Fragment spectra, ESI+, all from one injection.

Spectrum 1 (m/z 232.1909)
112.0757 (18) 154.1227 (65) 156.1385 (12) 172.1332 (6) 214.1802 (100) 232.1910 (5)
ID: Likely formula C12H25NO3 ([M+H]+, ion C12H26NO3+). Confidence 0.98. RT = 169 s.
Fragment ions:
- 232.1910 C12H26NO3+ (precursor)
- 214.1802 C12H24NO2+ (H2O lost)
- 172.1332 C9H18NO2+ (C3H8O lost)
- 156.1385 C9H18NO+ (C3H8O2 lost)
- 154.1227 C9H16NO+ (C3H10O2 lost)
- 112.0757 C6H10NO+ (C6H16O2 lost)

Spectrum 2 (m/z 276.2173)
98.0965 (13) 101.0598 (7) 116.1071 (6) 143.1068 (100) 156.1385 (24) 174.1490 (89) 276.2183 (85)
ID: Best ion formula, uncertain: C14H30NO4+. Confidence 0.75. RT = 263 s.
Fragment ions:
- 276.2183 C14H30NO4+ (precursor)
- 174.1490 C9H20NO2+ (C5H10O2 lost)
- 156.1385 C9H18NO+ (C5H12O3 lost)
- 143.1068 C8H15O2+ (C6H15NO2 lost)
- 116.1071 C6H14NO+ (C8H16O3 lost)
- 101.0598 C5H9O2+ (C9H21NO2 lost)
- 98.0965 C6H12N+ (C8H18O4 lost)

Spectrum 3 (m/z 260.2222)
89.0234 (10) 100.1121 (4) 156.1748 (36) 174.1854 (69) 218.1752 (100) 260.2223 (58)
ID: Likely formula C14H29NO3 ([M+H]+, ion C14H30NO3+). Confidence 0.88. RT = 366 s.
Fragment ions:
- 260.2223 C14H30NO3+ (precursor)
- 218.1752 C11H24NO3+ (C3H6 lost)
- 174.1854 C10H24NO+ (C4H6O2 lost)
- 156.1748 C10H22N+ (C4H8O3 lost)
- 100.1121 C6H14N+ (C8H16O3 lost)
- 89.0234 C3H5O3+ (C11H25N lost)

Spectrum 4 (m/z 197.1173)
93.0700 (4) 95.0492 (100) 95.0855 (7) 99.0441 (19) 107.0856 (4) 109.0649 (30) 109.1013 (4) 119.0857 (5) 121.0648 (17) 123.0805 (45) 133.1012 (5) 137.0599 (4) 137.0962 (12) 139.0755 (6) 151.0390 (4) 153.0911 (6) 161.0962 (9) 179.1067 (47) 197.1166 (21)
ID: Level 3: related to the [M+H]+ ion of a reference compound, C=CCc1cc(OC)c(O)cc1C, with +H2O (+18.0106 Da). That gives C11H17O3+. The formula is firmer than the structure. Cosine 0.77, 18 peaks. RT = 210 s.
Fragment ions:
- 197.1166 C11H17O3+ (precursor)
- 179.1067 C11H15O2+ (H2O lost)
- 161.0962 C11H13O+ (2 H2O lost)
- 139.0755 C8H11O2+ (C3H6O lost)
- 137.0962 C9H13O+ (C2H4O2 lost)
- 133.1012 C10H13+ (CH2O2 + H2O lost)
- 123.0805 C8H11O+ (C3H6O2 lost)
- 121.0648 C8H9O+ (C3H8O2 lost)
- 119.0857 C9H11+ (C2H6O3 lost)
- 109.1013 C8H13+ (C3H4O3 lost)
- 109.0649 C7H9O+ (C4H8O2 lost)
- 107.0856 C8H11+ (C3H6O3 lost)
- 95.0855 C7H11+ (C4H6O3 lost)
- 95.0492 C6H7O+ (C5H10O2 lost)
- 93.0700 C7H9+ (C4H8O3 lost)

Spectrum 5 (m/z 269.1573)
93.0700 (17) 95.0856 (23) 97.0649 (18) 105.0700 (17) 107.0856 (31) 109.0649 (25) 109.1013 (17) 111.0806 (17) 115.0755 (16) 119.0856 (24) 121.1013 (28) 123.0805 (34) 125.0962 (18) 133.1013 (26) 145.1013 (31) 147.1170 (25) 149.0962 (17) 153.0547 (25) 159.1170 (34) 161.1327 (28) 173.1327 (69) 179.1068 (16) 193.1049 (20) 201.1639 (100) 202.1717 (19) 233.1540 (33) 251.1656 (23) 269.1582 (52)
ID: Composition C15H25O2S+; not identified further. Confidence 0.91. RT = 388 s.
Fragment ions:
- 269.1582 C15H25O2S+ (precursor)
- 233.1540 C15H21O2+ (H4S lost)
- 202.1717 C15H22+•
- 201.1639 C15H21+ (H4O2S lost)
- 193.1049 C12H17S+ (C3H8O2 lost)
- 179.1068 C11H15O2+ (C4H10S lost)
- 173.1327 C13H17+ (C2H8O2S lost)
- 161.1327 C12H17+ (C3H8O2S lost)
- 159.1170 C12H15+ (C3H10O2S lost)
- 149.0962 C10H13O+ (C5H12OS lost)
- 147.1170 C11H15+ (C4H10O2S lost)
- 145.1013 C11H13+ (C4H12O2S lost)
- 133.1013 C10H13+ (C5H12O2S lost)
- 125.0962 C8H13O+ (C7H12OS lost)
- 123.0805 C8H11O+ (C7H14OS lost)
- 119.0856 C9H11+ (C6H14O2S lost)
- 115.0755 C6H11O2+ (C9H14S lost)
- 111.0806 C7H11O+ (C8H14OS lost)
- 109.1013 C8H13+ (C7H12O2S lost)
- 109.0649 C7H9O+ (C8H16OS lost)
- 107.0856 C8H11+ (C7H14O2S lost)
- 105.0700 C8H9+ (C7H16O2S lost)
- 97.0649 C6H9O+ (C9H16OS lost)
- 95.0856 C7H11+ (C8H14O2S lost)
- 93.0700 C7H9+ (C8H16O2S lost)

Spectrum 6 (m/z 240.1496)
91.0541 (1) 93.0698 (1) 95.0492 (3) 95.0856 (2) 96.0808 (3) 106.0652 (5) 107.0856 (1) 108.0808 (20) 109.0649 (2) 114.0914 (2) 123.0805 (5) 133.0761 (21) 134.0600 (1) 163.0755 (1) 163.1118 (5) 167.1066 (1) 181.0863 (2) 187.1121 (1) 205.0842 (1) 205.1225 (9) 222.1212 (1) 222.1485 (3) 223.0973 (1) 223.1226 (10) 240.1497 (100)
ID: Ditolylguanidine, Cc1ccccc1N=C(N)Nc1ccccc1C or a close isomer (C15H17N3, [M+H]+). Confidence 0.90. RT = 307 s.
Fragment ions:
- 240.1497 C15H18N3+ (precursor)
- 223.1226 C15H15N2+ (NH3 lost)
- 133.0761 C8H9N2+ (C7H9N lost)
- 108.0808 C7H10N+ (C8H8N2 lost)
- 107.0856 C8H11+ (C7H7N3 lost)
- 106.0652 C7H8N+ (C8H10N2 lost)
- 96.0808 C6H10N+ (C9H8N2 lost)
- 95.0856 C7H11+ (C8H7N3 lost)
- 93.0698 C7H9+ (C8H9N3 lost)
- 91.0541 C7H7+ (C8H11N3 lost)
Possible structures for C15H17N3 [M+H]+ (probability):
- Ditolylguanidine, Cc1ccccc1N=C(N)Nc1ccccc1C (41%)
- none of these (59%)

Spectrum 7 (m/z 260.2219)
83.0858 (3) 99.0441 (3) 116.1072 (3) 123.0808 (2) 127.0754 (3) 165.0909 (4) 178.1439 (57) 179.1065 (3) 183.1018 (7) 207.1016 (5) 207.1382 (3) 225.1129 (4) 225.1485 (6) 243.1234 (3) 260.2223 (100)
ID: Likely formula C14H29NO3 ([M+H]+, ion C14H30NO3+). Confidence 0.94. RT = 165 s.
Fragment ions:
- 260.2223 C14H30NO3+ (precursor)
- 178.1439 C8H20NO3+ (C6H10 lost)
- 127.0754 C7H11O2+ (C7H19NO lost)
- 123.0808 C8H11O+ (C6H19NO2 lost)
- 116.1072 C6H14NO+ (C8H16O2 lost)
- 99.0441 C5H7O2+ (C9H23NO lost)
- 83.0858 C6H11+ (C8H19NO3 lost)

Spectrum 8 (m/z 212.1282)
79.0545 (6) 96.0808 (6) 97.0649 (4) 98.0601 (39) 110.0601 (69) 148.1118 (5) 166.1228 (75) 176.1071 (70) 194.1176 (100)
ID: Likely formula C11H17NO3 ([M+H]+, ion C11H18NO3+). Confidence 0.91. RT = 281 s.
Fragment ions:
- 194.1176 C11H16NO2+ (H2O lost)
- 176.1071 C11H14NO+ (2 H2O lost)
- 166.1228 C10H16NO+ (CH2O2 lost)
- 148.1118 C10H14N+ (CH2O2 + H2O lost)
- 110.0601 C6H8NO+ (C5H10O2 lost)
- 98.0601 C5H8NO+ (C6H10O2 lost)
- 97.0649 C6H9O+ (C5H9NO2 lost)
- 96.0808 C6H10N+ (C5H8O3 lost)
- 79.0545 C6H7+ (C5H11NO3 lost)

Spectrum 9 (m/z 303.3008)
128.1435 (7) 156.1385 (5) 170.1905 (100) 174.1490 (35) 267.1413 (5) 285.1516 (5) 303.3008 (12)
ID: Likely formula C17H38N2O2 ([M+H]+, ion C17H39N2O2+). Likely class: Organonitrogen compounds. Confidence 0.93. RT = 312 s.
Fragment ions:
- 303.3008 C17H39N2O2+ (precursor)
- 174.1490 C9H20NO2+ (C8H19N lost)
- 170.1905 C11H24N+ (C6H15NO2 lost)
- 156.1385 C9H18NO+ (C8H21NO lost)
- 128.1435 C8H18N+ (C9H21NO2 lost)
Possible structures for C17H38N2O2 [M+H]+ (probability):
- CCCCN(CCCC)CC(C)N(CC(C)O)CC(C)O (11%)
- CCCCN(CCCC)C(C)CN(CC(C)O)CC(C)O (3%)
- CCCCN(CCCC)C(CC)N(CC(C)O)CC(C)O (in silico) (3%)
- CCCCN(CCCC)CCCN(CC(C)O)CC(C)O (3%)
- none of these (80%)

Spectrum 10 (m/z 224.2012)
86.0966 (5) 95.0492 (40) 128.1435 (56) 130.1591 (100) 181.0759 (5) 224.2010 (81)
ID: Composition C14H26NO+; not identified further. Confidence 0.98. RT = 255 s.
Fragment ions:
- 224.2010 C14H26NO+ (precursor)
- 130.1591 C8H20N+ (C6H6O lost)
- 128.1435 C8H18N+ (C6H8O lost)
- 95.0492 C6H7O+ (C8H19N lost)
- 86.0966 C5H12N+ (C9H14O lost)

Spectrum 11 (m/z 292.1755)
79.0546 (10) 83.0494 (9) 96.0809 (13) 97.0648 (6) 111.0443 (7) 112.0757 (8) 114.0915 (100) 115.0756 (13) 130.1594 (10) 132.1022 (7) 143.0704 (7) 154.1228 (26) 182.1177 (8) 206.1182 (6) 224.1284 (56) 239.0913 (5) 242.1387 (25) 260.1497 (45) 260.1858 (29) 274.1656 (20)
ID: Likely formula C13H25NO6 ([M+H]+, ion C13H26NO6+). Confidence 0.98. RT = 151 s.
Fragment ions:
- 274.1656 C13H24NO5+ (H2O lost)
- 260.1497 C12H22NO5+ (CH4O lost)
- 242.1387 C12H20NO4+ (CH6O2 lost)
- 224.1284 C12H18NO3+ (CH8O3 lost)
- 206.1182 C12H16NO2+ (CH10O4 lost)
- 182.1177 C10H16NO2+ (C3H10O4 lost)
- 154.1228 C9H16NO+ (C4H10O5 lost)
- 143.0704 C7H11O3+ (C6H15NO3 lost)
- 132.1022 C6H14NO2+ (C7H12O4 lost)
- 130.1594 C8H20N+ (C5H6O6 lost)
- 115.0756 C6H11O2+ (C7H15NO4 lost)
- 114.0915 C6H12NO+ (C7H14O5 lost)
- 112.0757 C6H10NO+ (C7H16O5 lost)
- 111.0443 C6H7O2+ (C7H19NO4 lost)
- 97.0648 C6H9O+ (C7H17NO5 lost)
- 96.0809 C6H10N+ (C7H16O6 lost)
- 83.0494 C5H7O+
- 79.0546 C6H7+

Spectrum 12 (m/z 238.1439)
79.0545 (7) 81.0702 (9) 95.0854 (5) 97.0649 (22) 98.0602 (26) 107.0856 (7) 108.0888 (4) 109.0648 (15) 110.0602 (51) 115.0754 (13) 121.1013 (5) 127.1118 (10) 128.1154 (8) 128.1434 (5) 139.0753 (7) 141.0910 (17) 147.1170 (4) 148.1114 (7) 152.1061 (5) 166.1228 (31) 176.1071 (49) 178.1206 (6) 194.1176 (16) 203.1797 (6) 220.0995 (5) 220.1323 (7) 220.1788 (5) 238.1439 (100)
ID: Composition C13H20NO3+; not identified further. Confidence 0.99. RT = 293 s.
Fragment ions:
- 238.1439 C13H20NO3+ (precursor)
- 194.1176 C11H16NO2+ (C2H4O lost)
- 176.1071 C11H14NO+ (C2H6O2 lost)
- 166.1228 C10H16NO+ (C3H4O2 lost)
- 152.1061 C9H14NO+ (C4H6O2 lost)
- 148.1114 C10H14N+ (C3H6O3 lost)
- 147.1170 C11H15+ (C2H5NO3 lost)
- 141.0910 C8H13O2+ (C5H7NO lost)
- 139.0753 C8H11O2+ (C5H9NO lost)
- 127.1118 C8H15O+ (C5H5NO2 lost)
- 115.0754 C6H11O2+ (C7H9NO lost)
- 110.0602 C6H8NO+ (C7H12O2 lost)
- 109.0648 C7H9O+ (C6H11NO2 lost)
- 107.0856 C8H11+ (C5H9NO3 lost)
- 98.0602 C5H8NO+ (C8H12O2 lost)
- 97.0649 C6H9O+ (C7H11NO2 lost)
- 95.0854 C7H11+ (C6H9NO3 lost)
- 81.0702 C6H9+ (C7H11NO3 lost)
- 79.0545 C6H7+ (C7H13NO3 lost)

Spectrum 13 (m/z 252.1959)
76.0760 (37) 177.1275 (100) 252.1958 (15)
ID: Composition C15H26NO2+; not identified further. Confidence 1.00. RT = 365 s.
Fragment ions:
- 252.1958 C15H26NO2+ (precursor)
- 177.1275 C12H17O+ (C3H9NO lost)
- 76.0760 C3H10NO+ (C12H16O lost)

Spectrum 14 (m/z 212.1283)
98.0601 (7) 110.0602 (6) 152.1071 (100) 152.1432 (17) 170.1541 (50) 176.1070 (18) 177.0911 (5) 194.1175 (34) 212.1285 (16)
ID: Composition C11H18NO3+; not identified further. Confidence 1.00. RT = 308 s.
Fragment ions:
- 212.1285 C11H18NO3+ (precursor)
- 194.1175 C11H16NO2+ (H2O lost)
- 177.0911 C11H13O2+ (H2O + NH3 lost)
- 176.1070 C11H14NO+ (2 H2O lost)
- 152.1071 C9H14NO+ (C2H4O2 lost)
- 110.0602 C6H8NO+ (C5H10O2 lost)
- 98.0601 C5H8NO+ (C6H10O2 lost)

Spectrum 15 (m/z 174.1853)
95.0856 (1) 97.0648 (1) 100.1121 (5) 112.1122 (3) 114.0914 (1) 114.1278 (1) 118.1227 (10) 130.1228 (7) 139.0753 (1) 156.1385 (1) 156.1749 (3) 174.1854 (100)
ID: Likely formula C10H23NO ([M+H]+, ion C10H24NO+). Likely class: Organonitrogen compounds. Confidence 0.98. RT = 279 s.
Fragment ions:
- 174.1854 C10H24NO+ (precursor)
- 156.1749 C10H22N+ (H2O lost)
- 130.1228 C7H16NO+ (C3H8 lost)
- 118.1227 C6H16NO+ (C4H8 lost)
- 114.1278 C7H16N+ (C3H8O lost)
- 112.1122 C7H14N+ (C3H10O lost)
- 100.1121 C6H14N+ (C4H10O lost)
- 95.0856 C7H11+ (C3H13NO lost)
Possible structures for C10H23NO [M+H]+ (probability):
- 2-(dibutylamino)ethanol, CCCCN(CCO)CCCC (44%)
- none of these (56%)

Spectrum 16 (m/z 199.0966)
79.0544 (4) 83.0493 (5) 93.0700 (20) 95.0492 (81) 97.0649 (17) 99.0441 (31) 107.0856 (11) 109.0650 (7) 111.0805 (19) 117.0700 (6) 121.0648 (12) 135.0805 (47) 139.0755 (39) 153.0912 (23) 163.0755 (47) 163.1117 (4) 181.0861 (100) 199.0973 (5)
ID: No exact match. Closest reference: Loliolide, CC1(C)CC(O)CC2(C)OC(=O)C=C12 ([M+H]+ 197.1172), shifted by +1.9793 (+O -CH2). Likely C10H14O4, observed as [M+H]+. The scaffold is a hypothesis. RT = 236 s.
Fragment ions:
- 199.0973 C10H15O4+ (precursor)
- 181.0861 C10H13O3+ (H2O lost)
- 163.0755 C10H11O2+ (2 H2O lost)
- 153.0912 C9H13O2+ (CH2O2 lost)
- 139.0755 C8H11O2+ (C2H4O2 lost)
- 135.0805 C9H11O+ (CH2O2 + H2O lost)
- 121.0648 C8H9O+ (C2H6O3 lost)
- 111.0805 C7H11O+ (C3H4O3 lost)
- 109.0650 C7H9O+ (C3H6O3 lost)
- 107.0856 C8H11+ (C2H4O4 lost)
- 99.0441 C5H7O2+ (C5H8O2 lost)
- 97.0649 C6H9O+ (C4H6O3 lost)
- 95.0492 C6H7O+ (C4H8O3 lost)
- 93.0700 C7H9+ (C3H6O4 lost)
- 83.0493 C5H7O+ (C5H8O3 lost)
- 79.0544 C6H7+ (C4H8O4 lost)

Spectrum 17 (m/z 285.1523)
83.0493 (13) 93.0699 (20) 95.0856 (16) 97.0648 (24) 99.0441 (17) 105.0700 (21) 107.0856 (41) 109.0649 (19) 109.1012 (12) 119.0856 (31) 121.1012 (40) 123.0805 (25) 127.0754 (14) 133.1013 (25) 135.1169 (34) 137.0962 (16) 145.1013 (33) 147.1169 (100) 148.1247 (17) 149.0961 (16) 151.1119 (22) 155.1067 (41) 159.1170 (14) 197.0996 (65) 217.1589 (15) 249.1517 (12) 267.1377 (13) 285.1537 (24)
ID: Best ion formula, uncertain: C15H25O3S+. Confidence 0.66. RT = 308 s.
Fragment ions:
- 285.1537 C15H25O3S+ (precursor)
- 217.1589 C15H21O+ (H4O2S lost)
- 197.0996 C11H17OS+ (C4H8O2 lost)
- 159.1170 C12H15+ (C3H10O3S lost)
- 155.1067 C9H15O2+ (C6H10OS lost)
- 151.1119 C10H15O+ (C5H10O2S lost)
- 149.0961 C10H13O+ (C5H12O2S lost)
- 148.1247 C11H16+•
- 147.1169 C11H15+ (C4H10O3S lost)
- 145.1013 C11H13+ (C4H12O3S lost)
- 137.0962 C9H13O+ (C6H12O2S lost)
- 135.1169 C10H15+ (C5H10O3S lost)
- 133.1013 C10H13+ (C5H12O3S lost)
- 127.0754 C7H11O2+ (C8H14OS lost)
- 123.0805 C8H11O+ (C7H14O2S lost)
- 119.0856 C9H11+ (C6H14O3S lost)
- 109.1012 C8H13+ (C7H12O3S lost)
- 109.0649 C7H9O+ (C8H16O2S lost)
- 107.0856 C8H11+ (C7H14O3S lost)
- 105.0700 C8H9+ (C7H16O3S lost)
- 99.0441 C5H7O2+ (C10H18OS lost)
- 97.0648 C6H9O+ (C9H16O2S lost)
- 95.0856 C7H11+ (C8H14O3S lost)
- 93.0699 C7H9+ (C8H16O3S lost)
- 83.0493 C5H7O+

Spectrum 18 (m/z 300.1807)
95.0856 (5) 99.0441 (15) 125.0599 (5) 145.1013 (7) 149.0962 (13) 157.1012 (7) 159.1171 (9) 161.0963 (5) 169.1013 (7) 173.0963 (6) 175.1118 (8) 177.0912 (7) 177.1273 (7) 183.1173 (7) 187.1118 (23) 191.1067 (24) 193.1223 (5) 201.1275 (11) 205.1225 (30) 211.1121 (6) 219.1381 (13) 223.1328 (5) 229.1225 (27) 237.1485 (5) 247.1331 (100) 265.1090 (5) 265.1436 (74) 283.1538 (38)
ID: Level 3: related to the [M+NH4]+ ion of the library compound, C=C1C(=O)OC2C1CCC(C)C1(CCC(=O)O1)C2(C)O, with +H2 (+2.0157 Da). Ion C15H26NO5+, neutral C15H22O5. The formula is firmer than the structure. RT = 286 s.
Fragment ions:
- 283.1538 C15H23O5+ (NH3 lost)
- 265.1436 C15H21O4+ (H2O + NH3 lost)
- 247.1331 C15H19O3+ (2 H2O + NH3 lost)
- 237.1485 C14H21O3+ (CH5NO2 lost)
- 229.1225 C15H17O2+ (H9NO3 lost)
- 223.1328 C13H19O3+ (C2H7NO2 lost)
- 219.1381 C14H19O2+ (CH7NO3 lost)
- 205.1225 C13H17O2+ (C2H9NO3 lost)
- 201.1275 C14H17O+ (CH9NO4 lost)
- 191.1067 C12H15O2+ (C3H11NO3 lost)
- 187.1118 C13H15O+ (C2H11NO4 lost)
- 183.1173 C14H15+ (CH11NO5 lost)
- 177.1273 C12H17O+ (C3H9NO4 lost)
- 175.1118 C12H15O+ (C3H11NO4 lost)
- 173.0963 C12H13O+ (C3H13NO4 lost)
- 161.0963 C11H13O+ (C4H13NO4 lost)
- 159.1171 C12H15+ (C3H11NO5 lost)
- 157.1012 C12H13+ (C3H13NO5 lost)
- 149.0962 C10H13O+ (C5H13NO4 lost)
- 145.1013 C11H13+ (C4H13NO5 lost)
- 125.0599 C7H9O2+ (C8H17NO3 lost)
- 99.0441 C5H7O2+
- 95.0856 C7H11+

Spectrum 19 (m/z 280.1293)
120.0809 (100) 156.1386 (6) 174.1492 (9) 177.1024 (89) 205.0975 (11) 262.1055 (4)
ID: Likely formula C13H17N3O4 ([M+H]+, ion C13H18N3O4+). Likely class: Carboxylic acids and derivatives. Confidence 0.97. RT = 145 s.
Fragment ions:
- 205.0975 C11H13N2O2+ (C2H5NO2 lost)
- 177.1024 C10H13N2O+ (C3H5NO3 lost)
- 120.0809 C8H10N+ (C5H8N2O4 lost)
Possible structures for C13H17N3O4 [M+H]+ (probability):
- Gly-Phe-Gly, NCC(=O)NC(Cc1ccccc1)C(=O)NCC(=O)O (16%)
- Gly-Gly-Phe, NCC(=O)NCC(=O)NC(Cc1ccccc1)C(=O)O (7%)
- Phe-Gly-Gly, NC(Cc1ccccc1)C(=O)NCC(=O)NCC(=O)O (6%)
- none of these (71%)

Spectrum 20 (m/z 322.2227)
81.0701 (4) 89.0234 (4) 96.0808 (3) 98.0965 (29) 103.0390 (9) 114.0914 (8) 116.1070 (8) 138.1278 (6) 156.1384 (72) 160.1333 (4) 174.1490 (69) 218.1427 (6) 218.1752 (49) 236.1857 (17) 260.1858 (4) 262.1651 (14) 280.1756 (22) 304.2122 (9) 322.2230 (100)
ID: Composition C15H32NO6+; not identified further. Confidence 0.96. RT = 250 s.
Fragment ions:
- 322.2230 C15H32NO6+ (precursor)
- 304.2122 C15H30NO5+ (H2O lost)
- 280.1756 C12H26NO6+ (C3H6 lost)
- 262.1651 C12H24NO5+ (C3H8O lost)
- 260.1858 C13H26NO4+ (C2H6O2 lost)
- 236.1857 C11H26NO4+ (C4H6O2 lost)
- 218.1752 C11H24NO3+ (C4H8O3 lost)
- 174.1490 C9H20NO2+ (C6H12O4 lost)
- 160.1333 C8H18NO2+ (C7H14O4 lost)
- 156.1384 C9H18NO+ (C6H14O5 lost)
- 138.1278 C9H16N+ (C6H16O6 lost)
- 116.1070 C6H14NO+
- 114.0914 C6H12NO+
- 103.0390 C4H7O3+
- 98.0965 C6H12N+
- 96.0808 C6H10N+
- 89.0234 C3H5O3+
- 81.0701 C6H9+

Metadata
Source given for the study: environmental samples
Instrument: Q Exactive
Study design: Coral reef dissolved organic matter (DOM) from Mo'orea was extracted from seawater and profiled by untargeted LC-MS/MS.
Setting: coral reef, Mo'orea
Method: Q Exactive LC-MS/MS, PPL extract
Material: seawater DOM (PPL extract)
Project: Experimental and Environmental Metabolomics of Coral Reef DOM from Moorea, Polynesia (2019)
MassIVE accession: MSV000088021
